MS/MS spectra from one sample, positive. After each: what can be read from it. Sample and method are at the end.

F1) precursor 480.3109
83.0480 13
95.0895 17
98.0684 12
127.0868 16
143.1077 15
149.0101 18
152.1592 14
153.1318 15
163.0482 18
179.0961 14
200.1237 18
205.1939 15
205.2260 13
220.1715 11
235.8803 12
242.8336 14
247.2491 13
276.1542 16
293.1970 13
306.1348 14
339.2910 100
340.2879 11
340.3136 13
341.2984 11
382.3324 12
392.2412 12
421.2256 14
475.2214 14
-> [M+H]+ of LPE 18:1, C23H46NO7P (rule-based lipid annotation). Observed at 6.7 min.
Peak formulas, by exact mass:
  83.0480 = C5H7O+
  143.1077 = C8H15O2+
  205.1939 = C15H25+
  220.1715 = C14H22NO+
  339.2910 = C21H39O3+
  382.3324 = C23H44NO3+

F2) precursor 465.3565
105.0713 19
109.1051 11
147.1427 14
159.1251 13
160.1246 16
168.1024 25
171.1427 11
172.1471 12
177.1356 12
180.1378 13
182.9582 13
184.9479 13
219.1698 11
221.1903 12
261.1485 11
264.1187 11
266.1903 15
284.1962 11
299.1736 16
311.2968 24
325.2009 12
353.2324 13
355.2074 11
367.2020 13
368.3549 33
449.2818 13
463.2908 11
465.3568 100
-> Not annotated. Observed at 8.5 min.

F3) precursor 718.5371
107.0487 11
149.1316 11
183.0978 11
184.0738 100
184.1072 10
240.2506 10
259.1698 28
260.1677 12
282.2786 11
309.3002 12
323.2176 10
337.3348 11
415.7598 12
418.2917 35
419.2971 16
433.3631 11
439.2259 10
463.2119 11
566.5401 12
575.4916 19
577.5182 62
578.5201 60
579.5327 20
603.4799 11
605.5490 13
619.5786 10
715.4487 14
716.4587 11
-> The ion is C39H77NO8P+. Class: Glycerophospholipids. (p = 0.97). Observed at 8.8 min.
Peak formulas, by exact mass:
  107.0487 = C7H7O+
  149.1316 = C11H17+
  184.0738 = C5H15NO4P+
  259.1698 = C17H23O2+
  282.2786 = C18H36NO+
  577.5182 = C37H69O4+
  579.5327 = C37H71O4+

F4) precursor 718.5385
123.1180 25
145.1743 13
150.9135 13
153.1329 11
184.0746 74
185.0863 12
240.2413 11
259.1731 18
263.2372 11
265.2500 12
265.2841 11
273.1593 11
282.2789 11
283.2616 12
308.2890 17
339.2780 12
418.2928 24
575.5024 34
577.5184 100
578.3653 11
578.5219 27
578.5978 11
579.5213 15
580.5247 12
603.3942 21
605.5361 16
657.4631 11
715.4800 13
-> The ion is C39H77NO8P+. Class: Glycerophospholipids. (p = 0.99). Observed at 8.8 min.
Peak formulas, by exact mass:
  123.1180 = C9H15+
  263.2372 = C18H31O+
  273.1593 = C14H26O3P+
  282.2789 = C18H36NO+
  283.2616 = C18H35O2+
  575.5024 = C37H67O4+
  577.5184 = C37H69O4+

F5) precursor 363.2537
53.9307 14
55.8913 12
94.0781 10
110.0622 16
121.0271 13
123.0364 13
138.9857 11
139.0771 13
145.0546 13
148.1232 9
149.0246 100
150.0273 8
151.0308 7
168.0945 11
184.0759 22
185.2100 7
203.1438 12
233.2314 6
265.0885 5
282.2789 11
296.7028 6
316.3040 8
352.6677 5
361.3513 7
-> [M+H]+ of C22H34O4: Diheptyl phthalate, CCCCCCCOC(=O)c1ccccc1C(=O)OCCCCCCC, or an isomer much like it. Class: Benzene and substituted derivatives. (p = 0.93). Observed at 9.3 min.
Peak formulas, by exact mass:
  121.0271 = C7H5O2+
  149.0246 = C8H5O3+
  203.1438 = C14H19O+
Ranked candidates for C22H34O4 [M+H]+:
  Diheptyl phthalate, CCCCCCCOC(=O)c1ccccc1C(=O)OCCCCCCC 16%
  2-O-heptan-4-yl 1-O-heptyl benzene-1,2-dicarboxylate, CCCCCCCOC(=O)c1ccccc1C(=O)OC(CCC)CCC 6%
  Hexyl octyl phthalate, CCCCCCCCOC(=O)c1ccccc1C(=O)OCCCCCC 5%
  2-tetradecoxycarbonylbenzoic acid, CCCCCCCCCCCCCCOC(=O)c1ccccc1C(=O)O 5%
  2-O-heptan-3-yl 1-O-heptyl benzene-1,2-dicarboxylate, CCCCCCCOC(=O)c1ccccc1C(=O)OC(CC)CCCC 5%
  not listed 63%

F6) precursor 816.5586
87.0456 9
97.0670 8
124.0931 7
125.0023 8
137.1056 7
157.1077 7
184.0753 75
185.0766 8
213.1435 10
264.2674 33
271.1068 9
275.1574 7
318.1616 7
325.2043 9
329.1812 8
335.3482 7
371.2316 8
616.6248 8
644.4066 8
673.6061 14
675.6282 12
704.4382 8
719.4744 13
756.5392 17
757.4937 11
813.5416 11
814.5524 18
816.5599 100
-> The ion is best explained as C47H79NO8P+. Observed at 10.4 min.
Peak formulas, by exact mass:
  184.0753 = C12H10NO+
  264.2674 = C18H34N+
  644.4066 = C37H59NO6P+
  816.5599 = C47H79NO8P+ precursor

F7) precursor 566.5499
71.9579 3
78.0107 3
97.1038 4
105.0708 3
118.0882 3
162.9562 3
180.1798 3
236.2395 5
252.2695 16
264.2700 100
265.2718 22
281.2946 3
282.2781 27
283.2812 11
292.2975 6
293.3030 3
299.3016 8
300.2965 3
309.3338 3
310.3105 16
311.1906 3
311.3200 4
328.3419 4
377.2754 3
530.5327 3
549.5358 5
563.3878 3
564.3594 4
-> Head-group and chain ions give ceramide: Cer 18:1;O2/18:0, C36H71NO3, [M+H]+. Double-bond positions are not determined. Observed at 11.0 min.
Peak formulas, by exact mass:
  252.2695 = C17H34N+
  264.2700 = C18H34N+
  282.2781 = C18H36NO+
  292.2975 = C20H38N+
  310.3105 = C20H40NO+

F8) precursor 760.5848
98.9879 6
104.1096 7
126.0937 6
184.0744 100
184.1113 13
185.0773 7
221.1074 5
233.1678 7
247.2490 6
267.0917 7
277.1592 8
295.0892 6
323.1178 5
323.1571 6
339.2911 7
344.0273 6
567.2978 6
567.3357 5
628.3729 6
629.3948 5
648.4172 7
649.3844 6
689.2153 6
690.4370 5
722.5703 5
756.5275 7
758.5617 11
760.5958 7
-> phosphatidylcholine; PC 34:1; C42H82NO8P; [M+H]+. Observed at 11.6 min.
Peak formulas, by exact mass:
  277.1592 = C20H21O+
  339.2911 = C21H39O3+
  722.5703 = C39H81NO8P+

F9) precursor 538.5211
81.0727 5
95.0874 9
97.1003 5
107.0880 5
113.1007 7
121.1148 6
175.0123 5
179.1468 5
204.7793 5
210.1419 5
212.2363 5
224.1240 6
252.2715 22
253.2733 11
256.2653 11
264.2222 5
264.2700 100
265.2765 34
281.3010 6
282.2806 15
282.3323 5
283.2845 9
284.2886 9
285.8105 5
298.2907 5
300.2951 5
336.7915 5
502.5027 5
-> Lipid: Cer 18:1;O2/16:0 (C34H67NO3, [M+H]+). Observed at 12.5 min.
Peak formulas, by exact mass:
  97.1003 = C7H13+
  212.2363 = C14H30N+
  256.2653 = C16H34NO+
  264.2700 = C18H34N+
  282.2806 = C18H36NO+
  502.5027 = C34H64NO+

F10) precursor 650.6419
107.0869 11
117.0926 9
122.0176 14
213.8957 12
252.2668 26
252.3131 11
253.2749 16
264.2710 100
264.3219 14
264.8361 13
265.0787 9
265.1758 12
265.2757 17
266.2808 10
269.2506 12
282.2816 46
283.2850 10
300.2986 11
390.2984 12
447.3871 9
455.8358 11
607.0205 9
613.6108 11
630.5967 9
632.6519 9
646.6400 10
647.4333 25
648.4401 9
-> Lipid: Cer 18:1;O2/24:0 (C42H83NO3, [M+H]+). Observed at 12.8 min.
Peak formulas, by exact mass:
  107.0869 = C8H11+
  252.2668 = C17H34N+
  282.2816 = C18H36NO+

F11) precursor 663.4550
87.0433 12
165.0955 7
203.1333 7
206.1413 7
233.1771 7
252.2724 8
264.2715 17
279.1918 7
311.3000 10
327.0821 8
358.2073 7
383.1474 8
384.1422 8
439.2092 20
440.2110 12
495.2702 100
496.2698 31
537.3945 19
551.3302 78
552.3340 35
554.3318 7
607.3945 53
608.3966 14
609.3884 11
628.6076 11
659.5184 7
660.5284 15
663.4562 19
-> Tentative: Tris(2,4-di-tert-butylphenyl)phosphate (C42H63O4P, [M+H]+), CC(C)(C)c1ccc(OP(=O)(Oc2ccc(C(C)(C)C)cc2C(C)(C)C)Oc2ccc(C(C)(C)C)cc2C(C)(C)C)c(C(C)(C)C)c1, or a close isomer. Compound class: Organic phosphoric acids and derivatives. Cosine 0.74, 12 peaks. Observed at 12.9 min.
Peak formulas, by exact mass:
  495.2702 = C30H40O4P+
  551.3302 = C34H48O4P+
  607.3945 = C38H56O4P+
  663.4562 = C42H64O4P+ precursor

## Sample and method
Study organism: Homo sapiens
Mass spectrometer: maXis
Preparation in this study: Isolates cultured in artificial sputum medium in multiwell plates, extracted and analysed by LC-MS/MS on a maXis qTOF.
Medium: artificial sputum medium
Material: culture
Dataset: CF Strains ASM Media
Accession: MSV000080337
